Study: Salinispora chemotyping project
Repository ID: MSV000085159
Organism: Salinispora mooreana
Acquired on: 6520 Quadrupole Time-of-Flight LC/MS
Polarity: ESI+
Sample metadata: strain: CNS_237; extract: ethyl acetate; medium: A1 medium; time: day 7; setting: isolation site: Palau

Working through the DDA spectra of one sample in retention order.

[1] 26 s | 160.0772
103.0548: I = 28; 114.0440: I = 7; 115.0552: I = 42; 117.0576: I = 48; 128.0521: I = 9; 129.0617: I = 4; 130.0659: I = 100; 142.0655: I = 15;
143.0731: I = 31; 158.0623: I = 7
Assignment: Ion C10H10NO+, likely [M+H]+ of C10H9NO; structure open. Confidence 0.98.
Fragment ions: m/z 103.0548 C8H7+ loss of C2H3NO | m/z 115.0552 C9H7+ loss of CH3NO | m/z 117.0576 C8H7N+• | m/z 130.0659 C9H8N+ loss of CH2O | m/z 142.0655 C10H8N+ loss of H2O | m/z 143.0731 C10H9N+•

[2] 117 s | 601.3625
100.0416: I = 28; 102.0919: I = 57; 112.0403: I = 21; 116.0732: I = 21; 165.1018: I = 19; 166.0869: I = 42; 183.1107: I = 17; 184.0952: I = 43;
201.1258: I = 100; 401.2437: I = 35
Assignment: C27H48N6O9, seen as [M+H]+; assigned to deferrioxamine E, O=C1CCC(O)=NCCCCCN(O)C(=O)CCC(O)=NCCCCCN(O)C(=O)CCC(O)=NCCCCCN1O. Confidence 0.91.
Fragment ions: m/z 102.0919 C5H12NO+ | m/z 165.1018 C9H13N2O+ | m/z 166.0869 C9H12NO2+ | m/z 183.1107 C7H13N5O+•
Ranked candidates for C27H48N6O9 [M+H]+: deferrioxamine E, O=C1CCC(O)=NCCCCCN(O)C(=O)CCC(O)=NCCCCCN(O)C(=O)CCC(O)=NCCCCCN1O, p=91% | something else, p=9%

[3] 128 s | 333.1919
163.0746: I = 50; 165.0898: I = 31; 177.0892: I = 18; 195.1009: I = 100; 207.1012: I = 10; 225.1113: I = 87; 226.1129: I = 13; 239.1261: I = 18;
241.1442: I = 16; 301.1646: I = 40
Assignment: Ion C12H25N6O5+, likely [M+H]+ of C12H24N6O5; structure open. Confidence 0.95.
Fragment ions: m/z 225.1113 C10H15N3O3+•
Ranked candidates for C12H24N6O5 [M+H]+: COCN(COC)c1nc(NCO)nc(N(COC)COC)n1, p=47% | COCNc1nc(N(CO)COC)nc(N(COC)COC)n1, p=30% | something else, p=23%

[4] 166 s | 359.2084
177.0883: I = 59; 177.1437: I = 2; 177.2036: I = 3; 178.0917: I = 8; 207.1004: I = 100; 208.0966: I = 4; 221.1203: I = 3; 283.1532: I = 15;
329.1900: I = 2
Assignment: The ion is C14H27N6O5+. Confidence 0.97.
Fragment ions: m/z 177.0883 C7H9N6+ | m/z 208.0966 C11H14NO3+ | m/z 283.1532 C13H21N3O4+•
Ranked candidates for C14H28N6O6 [M+H-H2O]+: COCN(CO)c1nc(N(COC)COC)nc(N(COC)COC)n1, p=30% | something else, p=70%

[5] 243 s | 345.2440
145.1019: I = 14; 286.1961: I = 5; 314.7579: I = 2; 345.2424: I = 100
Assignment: The ion is C22H33O3+. Confidence 0.91.
Fragment ions: m/z 145.1019 C11H13+ | m/z 345.2424 C22H33O3+ precursor
